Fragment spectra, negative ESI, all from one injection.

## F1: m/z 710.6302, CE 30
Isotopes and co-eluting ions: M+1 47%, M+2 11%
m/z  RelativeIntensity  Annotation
254.249  40  C16H32NO-
337.348  39
383.353  34
408.385  66  C26H50NO2-
424.379  26
602.589  50  C40H76NO2- (C3H8O4 lost)
632.598  29
650.610  999  C41H80NO4- (C2H4O2 lost)
651.613  136
Call: Ion formula C43H84NO6-; adduct and structure open. (p = 1.00). RT 18.1 min.

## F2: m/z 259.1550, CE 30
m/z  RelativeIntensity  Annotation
55.924  177
59.014  515  C2H3O2-
73.931  164
87.008  999  C3H3O3- (C10H20O2 lost)
99.046  252  C5H7O2- (C8H16O3 lost)
109.944  168
259.156  469  C13H23O5- (precursor)
Call: Ion formula C13H23O5-; adduct and structure open. (p = 0.99). RT 18.1 min.

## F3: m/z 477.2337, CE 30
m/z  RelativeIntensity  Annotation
57.035  341  C3H5O-
59.014  999  C2H3O2-
97.066  334  C6H9O-
99.045  400  C5H7O2-
Call: Ion formula C22H37O11-; adduct and structure open. (p = 0.95). RT 18.1 min.

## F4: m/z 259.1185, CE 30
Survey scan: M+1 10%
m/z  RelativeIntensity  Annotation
59.014  579  C2H3O2-
87.009  999  C3H3O3- (C9H16O3 lost)
97.065  196  C6H9O- (C6H10O5 lost)
111.081  185  C7H11O- (C5H8O5 lost)
143.072  277  C7H11O3- (C5H8O3 lost)
188.967  186
259.119  773  C12H19O6- (precursor)
Call: Ion formula C12H19O6-; adduct and structure open. (p = 1.00). RT 18.1 min.

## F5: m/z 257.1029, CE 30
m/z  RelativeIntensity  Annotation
59.014  432  C2H3O2- (C10H14O4 lost)
110.930  326
139.060  393
153.092  425  C9H13O2- (C3H4O4 lost)
257.103  999  C12H17O6- (precursor)
Call: Ion formula C12H17O6-; adduct and structure open. (p = 0.93). RT 18.1 min.
Candidates for C12H18O6 [M-H]-, with the chance of each: 9% 2-(2-acetyloxyethyl)cyclohexane-1,4-dicarboxylic acid, CC(=O)OCCC1CC(C(=O)O)CCC1C(=O)O; 5% 3,5-diacetyloxy-4-methylcyclohexane-1-carboxylic acid, CC(=O)OC1CC(C(=O)O)CC(OC(C)=O)C1C; 3% 3-acetyloxy-4-hydroxy-6-oxodec-4-enoic acid, CCCCC(=O)C=C(O)C(CC(=O)O)OC(C)=O; 83% other

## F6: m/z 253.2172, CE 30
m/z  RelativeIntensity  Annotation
73.998  101
165.792  94
209.155  395  C13H21O2- (C3H8 lost)
253.217  999  C16H29O2- (precursor)
Call: Ion formula C16H29O2-; adduct and structure open. Possibly formed in the source. (p = 0.99). RT 18.1 min.

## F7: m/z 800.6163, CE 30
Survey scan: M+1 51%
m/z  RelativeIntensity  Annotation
140.012  83  C2H7NO4P-
196.038  26
281.249  999  C18H33O2-
282.252  652
295.265  29
296.268  28
309.281  29
310.283  34
339.327  279  C22H43O2-
340.330  252
536.373  29
537.375  41
Call: PE 18:1_22:0, C45H88NO8P, [M-H]-; phosphatidylethanolamine by its class-specific fragments. RT 18.2 min.

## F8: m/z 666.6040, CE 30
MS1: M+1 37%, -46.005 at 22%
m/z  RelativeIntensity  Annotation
85.049  137
138.065  103
253.218  355  C16H29O2-
364.357  245
382.369  261  C24H48NO2-
424.380  999  C26H50NO3-
606.585  675
Call: Ion formula C41H80NO5-; adduct and structure open. Class: Sphingolipids. (p = 0.99). RT 18.2 min.

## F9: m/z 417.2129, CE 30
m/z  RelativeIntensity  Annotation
57.035  91  C3H5O-
59.014  999  C2H3O2-
87.008  81  C3H3O3-
113.061  81  C6H9O2-
189.050  73
403.652  80
Call: Ion formula C20H33O9-; adduct and structure open. (p = 0.97). RT 18.2 min.

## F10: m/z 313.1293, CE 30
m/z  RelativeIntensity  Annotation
59.014  999  C2H3O2-
73.030  321  C3H5O2-
82.065  312
87.009  417  C3H3O3-
91.022  685
263.257  288
295.840  293
Call: Ion formula C15H21O7-; adduct and structure open. This ion alone may not settle the call. (p = 0.91). RT 18.2 min.

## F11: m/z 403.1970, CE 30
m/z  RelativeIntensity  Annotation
59.014  999  C2H3O2-
72.038  249
87.009  259  C3H3O3-
91.044  173
113.061  306  C6H9O2-
143.839  219
Call: Ion formula C19H31O9-; adduct and structure open. (p = 0.96). RT 18.2 min.

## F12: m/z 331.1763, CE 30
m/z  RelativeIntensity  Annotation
59.014  999  C2H3O2-
87.009  124  C3H3O3-
97.066  101  C6H9O-
136.132  89
196.008  84
234.113  88
271.117  192
331.178  173  C16H27O7- (precursor)
Call: Ion formula C16H27O7-; adduct and structure open. (p = 0.98). RT 18.2 min.

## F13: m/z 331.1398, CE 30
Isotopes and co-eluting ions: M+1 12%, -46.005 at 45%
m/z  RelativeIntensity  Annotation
59.014  999  C2H3O2-
168.002  93
181.818  92
271.119  235  C13H19O6- (C2H4O2 lost)
Call: Ion formula C15H23O8-; adduct and structure open. (p = 0.91). RT 18.2 min.

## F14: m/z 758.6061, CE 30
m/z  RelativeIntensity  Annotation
148.952  409  C2NO5P-•
239.836  80
281.249  115  C18H33O2-
295.265  999  C19H35O2-
303.233  138  C20H31O2-
480.348  101
682.635  137
758.599  154  C43H85NO7P- (precursor)
Call: Ion formula C43H85NO7P-; adduct and structure open. Class: Glycerophospholipids. (p = 0.92). RT 18.2 min.

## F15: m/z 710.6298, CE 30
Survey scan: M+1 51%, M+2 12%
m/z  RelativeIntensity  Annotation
254.249  42  C16H32NO-
284.259  20
337.348  46  C23H45O-
382.368  22
383.353  37
408.385  80  C26H50NO2-
424.379  33
602.589  54  C40H76NO2- (C3H8O4 lost)
632.598  30
650.609  999  C41H80NO4- (C2H4O2 lost)
651.613  155
Call: Ion formula C43H84NO6-; adduct and structure open. (p = 1.00). RT 18.2 min.

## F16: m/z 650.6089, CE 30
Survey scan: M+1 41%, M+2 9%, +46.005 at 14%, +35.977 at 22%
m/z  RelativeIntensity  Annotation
223.207  31  C15H27O-
225.223  12  C15H29O-
236.239  16  C16H30N-
249.222  25  C17H29O-
254.249  77  C16H32NO-
266.249  15  C17H32NO-
284.260  29  C17H34NO2-
337.348  106  C23H45O-
365.342  42  C24H45O2-
382.369  41  C24H48NO2-
383.353  65  C24H47O3-
390.374  18  C26H48NO-
408.384  137  C26H50NO2-
409.387  12
424.379  65  C26H50NO3-
426.394  21  C26H52NO3-
602.589  90  C40H76NO2- (CH4O2 lost)
603.595  14
618.584  28  C40H76NO3- (CH4O lost)
620.599  14  C40H78NO3- (CH2O lost)
632.598  46  C41H78NO3- (H2O lost)
650.610  999  C41H80NO4- (precursor)
Call: Ion formula C41H80NO4-; adduct and structure open. (p = 1.00). RT 18.2 min.

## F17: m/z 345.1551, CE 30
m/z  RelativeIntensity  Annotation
59.014  999  C2H3O2-
87.009  292  C3H3O3-
113.060  172  C6H9O2-
321.391  141
345.155  300  C16H25O8- (precursor)
Call: Ion formula C16H25O8-; adduct and structure open. (p = 0.97). RT 18.2 min.

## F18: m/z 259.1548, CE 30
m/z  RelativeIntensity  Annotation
59.014  657  C2H3O2-
65.944  231
77.967  211
87.009  999  C3H3O3- (C10H20O2 lost)
143.073  267
259.154  436  C13H23O5- (precursor)
Call: Ion formula C13H23O5-; adduct and structure open. (p = 0.97). RT 18.2 min.

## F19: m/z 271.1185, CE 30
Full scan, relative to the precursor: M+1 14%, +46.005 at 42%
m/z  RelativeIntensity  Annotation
59.014  637  C2H3O2-
87.009  638  C3H3O3- (C10H16O3 lost)
162.890  392
197.016  372
211.922  419
271.119  999  C13H19O6- (precursor)
Call: Ion formula C13H19O6-; adduct and structure open. (p = 0.94). RT 18.2 min.

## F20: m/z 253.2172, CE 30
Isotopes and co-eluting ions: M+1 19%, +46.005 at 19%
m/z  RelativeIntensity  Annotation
98.055  89
171.106  104
209.155  325  C13H21O2- (C3H8 lost)
253.217  999  C16H29O2- (precursor)
Call: Ion formula C16H29O2-; adduct and structure open. Possibly formed in the source. (p = 1.00). RT 18.2 min.

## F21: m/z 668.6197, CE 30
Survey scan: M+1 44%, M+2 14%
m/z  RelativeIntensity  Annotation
225.222  34
321.317  44  C22H41O-
339.327  38
364.358  200  C24H46NO-
380.354  40  C24H46NO2-
560.577  63  C38H74NO- (C3H8O4 lost)
576.573  81  C38H74NO2- (C3H8O3 lost)
608.599  999  C39H78NO3- (C2H4O2 lost)
609.602  135
Call: [M+CH3COO]- of Cer 39:0;O2, C39H79NO3. (p = 0.97). RT 18.3 min.

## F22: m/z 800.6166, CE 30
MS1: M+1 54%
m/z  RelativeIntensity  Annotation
140.012  34
148.952  533  C2NO5P-•
196.038  22
253.218  37
281.249  999  C18H33O2-
282.253  49
295.264  67  C19H35O2-
339.327  346  C22H43O2-
536.372  31
800.620  126  C45H87NO8P- (precursor)
Call: Fragments are those of a phosphatidylethanolamine. Mass fits PE 18:1_22:0, C45H88NO8P, as [M-H]-. RT 18.3 min.

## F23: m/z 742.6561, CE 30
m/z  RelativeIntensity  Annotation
89.025  118  C3H5O3-
91.004  348  C2H3O4-
121.029  999  C7H5O2-
281.249  100  C18H33O2-
397.368  69  C25H49O3-
440.413  42
650.609  233  C41H80NO4- (C3H8O3 lost)
682.635  467  C42H84NO5- (C2H4O2 lost)
683.639  95
Call: [M+CH3COO]- of Cer 42:0;O4, C42H85NO5. (p = 0.95). RT 18.3 min.

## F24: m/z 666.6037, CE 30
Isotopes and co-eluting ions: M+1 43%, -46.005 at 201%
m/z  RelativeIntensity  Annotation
337.348  176  C23H45O-
424.380  999  C26H50NO3-
484.957  132
524.431  146  C31H58NO5- (C10H22 lost)
606.583  303  C39H76NO3- (C2H4O2 lost)
620.596  285
Call: Ion formula C41H80NO5-; adduct and structure open. (p = 0.99). RT 18.3 min.

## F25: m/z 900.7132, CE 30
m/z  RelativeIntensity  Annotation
101.024  504  C4H5O3-
194.144  299
485.152  299
660.629  999  C43H82NO3-
678.640  422  C43H84NO4-
840.692  809  C49H94NO9- (C2H4O2 lost)
Call: Likely formula C49H95NO9 ([M+CH3COO]-, ion C51H98NO11-). (p = 0.93). RT 18.3 min.

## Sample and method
Organism or sample type: Caenorhabditis elegans
Acquired on: Thermo Orbitrap ID-X Tribrid
Run details: genotype: wild type; material: whole worms (day 1 adults); time: day 1 adult; method: negative mode lipidomics, C18; medium: NGM plates with OP50, 51 mM NaCl; chromatography: Reversed phase; Thermo Accucore Vanquish C18+ UHPLC (100 x 2.1mm, 1.5um)
Project: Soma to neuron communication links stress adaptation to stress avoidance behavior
